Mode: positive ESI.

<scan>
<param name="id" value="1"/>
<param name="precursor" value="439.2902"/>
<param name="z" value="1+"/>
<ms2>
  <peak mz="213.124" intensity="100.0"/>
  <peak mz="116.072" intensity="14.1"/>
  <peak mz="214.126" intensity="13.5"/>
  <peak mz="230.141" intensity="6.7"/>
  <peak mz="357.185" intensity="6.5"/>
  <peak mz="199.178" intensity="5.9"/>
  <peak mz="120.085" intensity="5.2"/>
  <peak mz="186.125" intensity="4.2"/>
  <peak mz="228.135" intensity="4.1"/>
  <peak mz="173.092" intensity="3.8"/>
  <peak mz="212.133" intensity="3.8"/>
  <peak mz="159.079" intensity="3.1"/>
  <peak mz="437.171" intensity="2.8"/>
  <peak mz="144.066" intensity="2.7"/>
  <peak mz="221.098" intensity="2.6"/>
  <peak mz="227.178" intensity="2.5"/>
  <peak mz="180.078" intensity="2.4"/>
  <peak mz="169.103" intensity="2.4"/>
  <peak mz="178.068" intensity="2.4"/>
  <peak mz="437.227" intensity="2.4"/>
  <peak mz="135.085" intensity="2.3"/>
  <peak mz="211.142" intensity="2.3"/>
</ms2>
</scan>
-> C22H39N4O5+; most likely C22H38N4O5 as [M+H]+. No structure assigned. Likely class: Polypeptides. (p = 0.94). tR 173 s.
Assigned peaks: m/z 116.072 C5H10NO2+; m/z 186.125 C8H16N3O2+; m/z 213.124 C10H17N2O3+; m/z 228.135 C10H18N3O3+; m/z 230.141 C11H20NO4+
Ranked candidates for C22H38N4O5 [M+H]+: CCC(C)C(N)C(=O)NC(CC(C)C)C(=O)N1CCCC1C(=O)N1CCCC1C(=O)O 0.15; CCC(C)C(NC(=O)C(N)CC(C)C)C(=O)N1CCCC1C(=O)N1CCCC1C(=O)O (in silico) 0.06; CC(C)CC(N)C(=O)NC(CC(C)C)C(=O)N1CCCC1C(=O)N1CCCC1C(=O)O (in silico) 0.05; CCC(C)C(N)C(=O)NC(C(=O)N1CCCC1C(=O)N1CCCC1C(=O)O)C(C)CC (in silico) 0.04; not listed 0.70

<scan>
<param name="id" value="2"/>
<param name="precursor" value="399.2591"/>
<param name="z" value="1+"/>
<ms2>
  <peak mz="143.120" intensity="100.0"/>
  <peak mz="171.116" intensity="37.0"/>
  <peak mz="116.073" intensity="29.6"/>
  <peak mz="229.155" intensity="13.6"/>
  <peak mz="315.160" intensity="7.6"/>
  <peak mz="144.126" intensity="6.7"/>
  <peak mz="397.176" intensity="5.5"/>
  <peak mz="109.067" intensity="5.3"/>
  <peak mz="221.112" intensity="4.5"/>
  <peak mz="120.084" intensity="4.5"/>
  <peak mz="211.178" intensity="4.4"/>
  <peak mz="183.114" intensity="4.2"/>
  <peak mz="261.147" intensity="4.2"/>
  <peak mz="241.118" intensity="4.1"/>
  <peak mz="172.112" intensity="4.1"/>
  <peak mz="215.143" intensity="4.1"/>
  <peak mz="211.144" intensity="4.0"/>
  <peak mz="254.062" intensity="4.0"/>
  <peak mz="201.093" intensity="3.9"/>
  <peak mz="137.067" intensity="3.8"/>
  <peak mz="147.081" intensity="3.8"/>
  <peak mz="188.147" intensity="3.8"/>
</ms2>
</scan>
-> C19H35N4O5+; most likely C19H34N4O5 as [M+H]+. No structure assigned. (p = 0.91). tR 192 s.
Assigned peaks: m/z 143.120 C7H15N2O+; m/z 183.114 C9H15N2O2+; m/z 215.143 C15H19O+; m/z 229.155 C11H21N2O3+; m/z 241.118 C11H17N2O4+; m/z 261.147 C11H21N2O5+

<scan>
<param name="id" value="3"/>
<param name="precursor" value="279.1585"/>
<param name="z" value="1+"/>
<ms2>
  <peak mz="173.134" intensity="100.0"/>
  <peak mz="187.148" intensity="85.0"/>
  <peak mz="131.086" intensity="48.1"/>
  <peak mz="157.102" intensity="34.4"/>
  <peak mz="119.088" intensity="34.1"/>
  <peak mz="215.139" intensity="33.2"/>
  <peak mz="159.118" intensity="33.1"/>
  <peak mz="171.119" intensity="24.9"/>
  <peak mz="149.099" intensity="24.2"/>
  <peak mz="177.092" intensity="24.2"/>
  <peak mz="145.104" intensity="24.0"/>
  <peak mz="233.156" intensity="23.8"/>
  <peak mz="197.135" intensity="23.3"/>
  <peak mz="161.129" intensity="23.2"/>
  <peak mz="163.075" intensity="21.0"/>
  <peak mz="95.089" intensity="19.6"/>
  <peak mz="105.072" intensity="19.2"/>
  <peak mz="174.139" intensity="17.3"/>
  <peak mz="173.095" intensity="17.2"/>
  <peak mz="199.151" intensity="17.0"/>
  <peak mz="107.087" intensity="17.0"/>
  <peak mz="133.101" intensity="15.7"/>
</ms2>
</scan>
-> C16H23O4+; most likely C16H22O4 as [M+H]+. No structure assigned. (p = 0.90). tR 211 s.
Assigned peaks: m/z 107.087 C8H11+; m/z 131.086 C10H11+; m/z 157.102 C12H13+; m/z 159.118 C12H15+; m/z 163.075 C10H11O2+; m/z 171.119 C13H15+; m/z 173.134 C13H17+; m/z 177.092 C11H13O2+; m/z 187.148 C14H19+; m/z 233.156 C15H21O2+

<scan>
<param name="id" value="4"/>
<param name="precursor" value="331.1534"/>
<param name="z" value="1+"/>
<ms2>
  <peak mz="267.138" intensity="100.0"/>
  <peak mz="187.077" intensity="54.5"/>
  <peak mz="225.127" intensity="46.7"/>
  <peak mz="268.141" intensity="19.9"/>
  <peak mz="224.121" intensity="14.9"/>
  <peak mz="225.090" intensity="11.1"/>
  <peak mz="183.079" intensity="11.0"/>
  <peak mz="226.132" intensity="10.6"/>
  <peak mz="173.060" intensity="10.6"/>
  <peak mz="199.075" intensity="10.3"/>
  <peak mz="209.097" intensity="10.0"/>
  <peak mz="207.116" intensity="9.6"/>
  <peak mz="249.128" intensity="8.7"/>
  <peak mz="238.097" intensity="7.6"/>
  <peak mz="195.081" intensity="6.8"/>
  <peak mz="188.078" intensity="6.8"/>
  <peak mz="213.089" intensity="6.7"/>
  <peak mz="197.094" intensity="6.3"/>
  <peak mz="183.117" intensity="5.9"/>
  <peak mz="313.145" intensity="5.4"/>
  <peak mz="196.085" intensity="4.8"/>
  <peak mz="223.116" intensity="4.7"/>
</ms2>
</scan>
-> C19H23O5+; most likely C19H22O5 as [M+H]+. No structure assigned. (p = 0.98). tR 214 s.
Assigned peaks: m/z 173.060 C11H9O2+; m/z 183.117 C14H15+; m/z 187.077 C12H11O2+; m/z 195.081 C14H11O+; m/z 209.097 C15H13O+; m/z 224.121 C16H16O+•; m/z 225.127 C16H17O+; m/z 249.128 C18H17O+; m/z 267.138 C18H19O2+; m/z 313.145 C19H21O4+

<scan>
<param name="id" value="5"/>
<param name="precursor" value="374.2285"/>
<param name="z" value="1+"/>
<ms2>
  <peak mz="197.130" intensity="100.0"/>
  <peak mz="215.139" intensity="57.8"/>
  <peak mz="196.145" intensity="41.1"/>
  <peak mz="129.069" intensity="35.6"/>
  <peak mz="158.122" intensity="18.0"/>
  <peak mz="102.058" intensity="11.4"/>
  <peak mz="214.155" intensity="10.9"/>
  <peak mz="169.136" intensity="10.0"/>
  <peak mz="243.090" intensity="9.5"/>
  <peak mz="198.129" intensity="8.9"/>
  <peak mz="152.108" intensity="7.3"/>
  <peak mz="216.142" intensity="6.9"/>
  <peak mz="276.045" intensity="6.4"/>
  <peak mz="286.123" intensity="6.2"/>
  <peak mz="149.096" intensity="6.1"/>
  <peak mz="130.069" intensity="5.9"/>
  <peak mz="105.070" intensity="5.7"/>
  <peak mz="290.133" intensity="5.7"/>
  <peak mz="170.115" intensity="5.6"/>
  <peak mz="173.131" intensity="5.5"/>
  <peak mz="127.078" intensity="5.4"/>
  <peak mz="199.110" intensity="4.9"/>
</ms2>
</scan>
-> C17H32N3O6+; most likely C17H31N3O6 as [M+H]+. No structure assigned. (p = 0.90). tR 166 s.
Assigned peaks: m/z 105.070 C8H9+; m/z 129.069 C10H9+; m/z 149.096 C10H13O+; m/z 152.108 C9H14NO+; m/z 196.145 C10H18N3O+; m/z 197.130 C10H17N2O2+; m/z 198.129 C14H16N+; m/z 199.110 C9H15N2O3+; m/z 214.155 C10H20N3O2+; m/z 215.139 C10H19N2O3+

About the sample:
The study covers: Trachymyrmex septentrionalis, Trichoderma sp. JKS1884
MS platform: maXis
Study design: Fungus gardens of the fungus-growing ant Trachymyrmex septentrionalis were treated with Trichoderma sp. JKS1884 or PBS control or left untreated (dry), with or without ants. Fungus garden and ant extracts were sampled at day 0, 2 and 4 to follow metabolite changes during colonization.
Time: day 0
Treatment: untreated (dry)
Material: fungus garden
Extract: dichloromethane:methanol 2:1
Project: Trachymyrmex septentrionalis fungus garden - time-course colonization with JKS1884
